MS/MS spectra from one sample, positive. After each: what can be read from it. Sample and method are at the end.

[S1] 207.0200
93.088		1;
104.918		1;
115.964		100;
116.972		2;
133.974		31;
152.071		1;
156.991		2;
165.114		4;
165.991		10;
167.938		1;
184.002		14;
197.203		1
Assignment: No confident match or formula. Elutes at 10.2 min.

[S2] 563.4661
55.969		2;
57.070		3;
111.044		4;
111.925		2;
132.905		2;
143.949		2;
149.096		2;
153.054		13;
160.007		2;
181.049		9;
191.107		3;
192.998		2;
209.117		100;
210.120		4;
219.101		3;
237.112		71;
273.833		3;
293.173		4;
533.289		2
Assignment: Composition C35H63O5+; not identified further. Confidence 0.98. Elutes at 10.3 min.
Assigned peaks: 153.054 C8H9O3+; 181.049 C9H9O4+; 209.117 C12H17O3+; 237.112 C13H17O4+

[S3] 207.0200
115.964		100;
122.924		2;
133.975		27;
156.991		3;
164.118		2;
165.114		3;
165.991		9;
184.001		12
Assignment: Unknown. Elutes at 10.7 min.

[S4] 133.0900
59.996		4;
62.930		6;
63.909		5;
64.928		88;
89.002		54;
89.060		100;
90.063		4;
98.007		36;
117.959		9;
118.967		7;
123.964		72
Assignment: Not annotated. Elutes at 11.7 min.

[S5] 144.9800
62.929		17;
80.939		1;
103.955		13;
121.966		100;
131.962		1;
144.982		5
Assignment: Unknown. Elutes at 11.7 min.

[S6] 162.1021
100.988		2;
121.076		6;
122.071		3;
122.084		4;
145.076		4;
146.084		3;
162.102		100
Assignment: Composition C9H12N3+; not identified further. Confidence 0.98. Elutes at 11.7 min.
Assigned peaks: 121.076 C7H9N2+; 122.071 C6H8N3+; 122.084 C7H10N2+•; 145.076 C9H9N2+; 146.084 C9H10N2+•; 162.102 C9H12N3+ precursor

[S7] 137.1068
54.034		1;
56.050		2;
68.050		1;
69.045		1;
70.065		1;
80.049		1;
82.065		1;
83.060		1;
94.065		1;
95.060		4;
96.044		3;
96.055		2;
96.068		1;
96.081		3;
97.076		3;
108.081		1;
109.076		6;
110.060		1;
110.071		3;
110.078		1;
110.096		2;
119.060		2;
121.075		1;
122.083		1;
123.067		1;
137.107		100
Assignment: Composition C8H13N2+; not identified further. Confidence 0.98. Elutes at 11.7 min.
Assigned peaks: 54.034 C3H4N+; 56.050 C3H6N+; 68.050 C4H6N+; 69.045 C3H5N2+; 70.065 C4H8N+; 80.049 C5H6N+; 82.065 C5H8N+; 83.060 C4H7N2+; 94.065 C6H8N+; 95.060 C5H7N2+; 96.081 C6H10N+; 97.076 C5H9N2+; 108.081 C7H10N+; 109.076 C6H9N2+; 110.096 C7H12N+; 121.075 C7H9N2+; 122.083 C7H10N2+•; 137.107 C8H13N2+ precursor

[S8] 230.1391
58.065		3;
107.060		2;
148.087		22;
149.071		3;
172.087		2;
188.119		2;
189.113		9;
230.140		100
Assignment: Composition C12H16N5+; not identified further. Likely class: Diazines. Confidence 1.00. Elutes at 11.7 min.
Assigned peaks: 58.065 C3H8N+; 107.060 C6H7N2+; 148.087 C8H10N3+; 172.087 C10H10N3+; 189.113 C10H13N4+; 230.140 C12H16N5+ precursor

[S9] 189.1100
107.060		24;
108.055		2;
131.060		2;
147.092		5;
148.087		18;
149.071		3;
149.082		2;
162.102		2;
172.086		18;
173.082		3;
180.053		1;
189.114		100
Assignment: Composition C10H13N4+; not identified further. Confidence 0.92. Elutes at 11.7 min.
Assigned peaks: 107.060 C6H7N2+; 108.055 C5H6N3+; 131.060 C8H7N2+; 147.092 C9H11N2+; 148.087 C8H10N3+; 149.082 C7H9N4+; 162.102 C9H12N3+; 172.086 C10H10N3+; 173.082 C9H9N4+; 189.114 C10H13N4+ precursor

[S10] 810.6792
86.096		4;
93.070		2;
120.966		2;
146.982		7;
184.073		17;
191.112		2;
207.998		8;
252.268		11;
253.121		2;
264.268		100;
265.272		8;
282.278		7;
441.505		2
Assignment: Fragments are those of a hexosylceramide. Mass fits HexCer 18:1;O2/24:1, C48H91NO8, as [M+H]+. Elutes at 11.7 min.
Assigned peaks: 252.268 C17H34N+; 264.268 C18H34N+; 282.278 C18H36NO+

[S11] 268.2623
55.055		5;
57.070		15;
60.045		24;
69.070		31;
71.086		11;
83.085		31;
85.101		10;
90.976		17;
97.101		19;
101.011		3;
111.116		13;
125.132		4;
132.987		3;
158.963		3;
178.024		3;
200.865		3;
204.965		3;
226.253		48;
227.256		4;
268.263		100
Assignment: Tentative composition C17H34NO+. Confidence 0.88. Elutes at 11.8 min.
Assigned peaks: 55.055 C4H7+; 57.070 C4H9+; 60.045 C2H6NO+; 69.070 C5H9+; 71.086 C5H11+; 83.085 C6H11+; 85.101 C6H13+; 97.101 C7H13+; 111.116 C8H15+; 125.132 C9H17+; 226.253 C15H32N+; 268.263 C17H34NO+ precursor

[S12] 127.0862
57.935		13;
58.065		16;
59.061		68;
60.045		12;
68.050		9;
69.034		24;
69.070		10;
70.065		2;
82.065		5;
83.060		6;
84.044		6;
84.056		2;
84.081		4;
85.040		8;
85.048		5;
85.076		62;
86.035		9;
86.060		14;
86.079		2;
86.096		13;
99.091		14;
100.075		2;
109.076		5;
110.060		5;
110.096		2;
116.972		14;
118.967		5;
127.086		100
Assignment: C6H11N2O+; most likely C6H10N2O as [M+H]+. No structure assigned. Confidence 0.91. Elutes at 11.8 min.
Assigned peaks: 58.065 C3H8N+; 59.061 C2H7N2+; 60.045 C2H6NO+; 68.050 C4H6N+; 69.034 C4H5O+; 69.070 C5H9+; 82.065 C5H8N+; 83.060 C4H7N2+; 84.044 C4H6NO+; 84.081 C5H10N+; 85.040 C3H5N2O+; 85.076 C4H9N2+; 86.060 C4H8NO+; 99.091 C5H11N2+; 109.076 C6H9N2+; 110.060 C6H8NO+; 127.086 C6H11N2O+ precursor
Ranked candidates for C6H10N2O [M+H]+: 2,4-dimethyl-4,5-dihydro-1H-pyrimidin-6-one, CC1=NC(C)CC(=O)N1: 45%; 2-methyl-1,4,5,6-tetrahydro-1,3-diazepin-7-one, CC1=NCCCC(=O)N1: 6%; other: 49%

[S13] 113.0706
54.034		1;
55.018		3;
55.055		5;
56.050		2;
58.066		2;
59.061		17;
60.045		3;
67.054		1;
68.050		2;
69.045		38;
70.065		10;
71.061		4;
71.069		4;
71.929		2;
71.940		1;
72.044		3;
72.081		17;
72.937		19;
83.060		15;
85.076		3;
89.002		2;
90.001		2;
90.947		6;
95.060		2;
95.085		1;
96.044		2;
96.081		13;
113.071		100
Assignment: C5H9N2O+; most likely C5H8N2O as [M+H]+. No structure assigned. Confidence 0.90. Elutes at 11.8 min.
Assigned peaks: 55.018 C3H3O+; 55.055 C4H7+; 56.050 C3H6N+; 58.066 C3H8N+; 59.061 C2H7N2+; 60.045 C2H6NO+; 68.050 C4H6N+; 69.045 C3H5N2+; 70.065 C4H8N+; 71.061 C3H7N2+; 72.044 C3H6NO+; 83.060 C4H7N2+; 85.076 C4H9N2+; 95.060 C5H7N2+; 96.044 C5H6NO+; 113.071 C5H9N2O+ precursor
Ranked candidates for C5H8N2O [M+H]+: OCCn1ccnc1: 18%; other: 82%

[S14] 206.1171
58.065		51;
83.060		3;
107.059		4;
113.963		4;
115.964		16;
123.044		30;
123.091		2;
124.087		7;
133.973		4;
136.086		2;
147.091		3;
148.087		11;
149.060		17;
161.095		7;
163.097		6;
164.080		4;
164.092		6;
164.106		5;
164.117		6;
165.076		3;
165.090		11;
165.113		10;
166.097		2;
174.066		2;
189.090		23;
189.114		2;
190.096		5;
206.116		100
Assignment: Composition C12H16NO2+; not identified further. Confidence 0.99. Elutes at 11.8 min.
Assigned peaks: 58.065 C3H8N+; 123.044 C7H7O2+; 149.060 C9H9O2+; 161.095 C11H13O+; 165.090 C10H13O2+; 189.090 C12H13O2+; 206.116 C12H16NO2+ precursor

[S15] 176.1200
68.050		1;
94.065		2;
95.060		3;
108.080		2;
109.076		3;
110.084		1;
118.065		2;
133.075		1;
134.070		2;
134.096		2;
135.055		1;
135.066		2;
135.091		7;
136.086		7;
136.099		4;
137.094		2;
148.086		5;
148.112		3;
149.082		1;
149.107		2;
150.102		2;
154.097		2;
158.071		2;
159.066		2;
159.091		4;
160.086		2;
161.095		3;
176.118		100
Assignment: Composition C10H14N3+; not identified further. Confidence 0.92. Elutes at 11.8 min.
Assigned peaks: 68.050 C4H6N+; 94.065 C6H8N+; 95.060 C5H7N2+; 108.080 C7H10N+; 109.076 C6H9N2+; 118.065 C8H8N+; 133.075 C8H9N2+; 134.070 C7H8N3+; 134.096 C9H12N+; 135.091 C8H11N2+; 136.086 C7H10N3+; 136.099 C8H12N2+•; 148.086 C8H10N3+; 149.107 C9H13N2+; 150.102 C8H12N3+; 159.091 C10H11N2+; 160.086 C9H10N3+; 161.095 C9H11N3+•; 176.118 C10H14N3+ precursor

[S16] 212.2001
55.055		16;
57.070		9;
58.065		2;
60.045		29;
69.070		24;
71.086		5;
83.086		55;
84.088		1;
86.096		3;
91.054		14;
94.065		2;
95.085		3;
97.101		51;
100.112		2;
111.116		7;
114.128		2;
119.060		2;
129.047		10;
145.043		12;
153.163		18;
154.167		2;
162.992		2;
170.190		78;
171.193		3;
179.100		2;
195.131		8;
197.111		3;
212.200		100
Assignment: Composition C13H26NO+; not identified further. Confidence 1.00. Elutes at 11.8 min.
Assigned peaks: 55.055 C4H7+; 57.070 C4H9+; 60.045 C2H6NO+; 69.070 C5H9+; 71.086 C5H11+; 83.086 C6H11+; 91.054 C7H7+; 97.101 C7H13+; 111.116 C8H15+; 153.163 C11H21+; 170.190 C11H24N+; 212.200 C13H26NO+ precursor

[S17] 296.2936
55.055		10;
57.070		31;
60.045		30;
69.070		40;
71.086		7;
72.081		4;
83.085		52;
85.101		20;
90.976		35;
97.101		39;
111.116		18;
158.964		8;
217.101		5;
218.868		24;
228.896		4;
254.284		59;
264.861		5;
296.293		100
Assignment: Composition C19H38NO+; not identified further. Confidence 1.00. Elutes at 11.8 min.
Assigned peaks: 55.055 C4H7+; 57.070 C4H9+; 60.045 C2H6NO+; 69.070 C5H9+; 71.086 C5H11+; 72.081 C4H10N+; 83.085 C6H11+; 85.101 C6H13+; 97.101 C7H13+; 111.116 C8H15+; 254.284 C17H36N+; 296.293 C19H38NO+ precursor

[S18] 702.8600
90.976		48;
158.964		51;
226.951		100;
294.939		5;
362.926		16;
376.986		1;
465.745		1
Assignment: No confident match or formula. Elutes at 11.8 min.

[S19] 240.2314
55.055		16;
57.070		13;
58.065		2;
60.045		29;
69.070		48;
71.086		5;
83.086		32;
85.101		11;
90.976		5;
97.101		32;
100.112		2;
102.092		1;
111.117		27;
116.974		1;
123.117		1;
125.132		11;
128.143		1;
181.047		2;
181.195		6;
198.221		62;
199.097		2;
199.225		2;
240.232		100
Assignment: Composition C15H30NO+; not identified further. Confidence 1.00. Elutes at 11.8 min.
Assigned peaks: 55.055 C4H7+; 57.070 C4H9+; 60.045 C2H6NO+; 69.070 C5H9+; 71.086 C5H11+; 83.086 C6H11+; 85.101 C6H13+; 97.101 C7H13+; 111.117 C8H15+; 125.132 C9H17+; 181.195 C13H25+; 198.221 C13H28N+; 240.232 C15H30NO+ precursor

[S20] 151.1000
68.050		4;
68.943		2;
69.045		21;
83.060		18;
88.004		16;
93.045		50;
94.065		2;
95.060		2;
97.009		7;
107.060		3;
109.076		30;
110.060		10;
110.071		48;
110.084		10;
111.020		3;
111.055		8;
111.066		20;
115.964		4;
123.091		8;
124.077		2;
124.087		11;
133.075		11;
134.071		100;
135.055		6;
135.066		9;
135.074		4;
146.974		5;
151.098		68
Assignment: Composition C7H11N4+; not identified further. Confidence 0.92. Elutes at 11.8 min.
Assigned peaks: 69.045 C3H5N2+; 83.060 C4H7N2+; 93.045 C5H5N2+; 109.076 C6H9N2+; 110.071 C5H8N3+; 111.066 C4H7N4+; 124.087 C6H10N3+; 134.071 C7H8N3+; 135.066 C6H7N4+; 151.098 C7H11N4+ precursor

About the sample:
Sample origin: Mus musculus
Mass spectrometer: Q Exactive
Preparation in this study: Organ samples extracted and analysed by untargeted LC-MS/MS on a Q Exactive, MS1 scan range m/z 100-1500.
This injection: sex: female; material: lung
Project: ABX 3D Mouse Plates 22-28
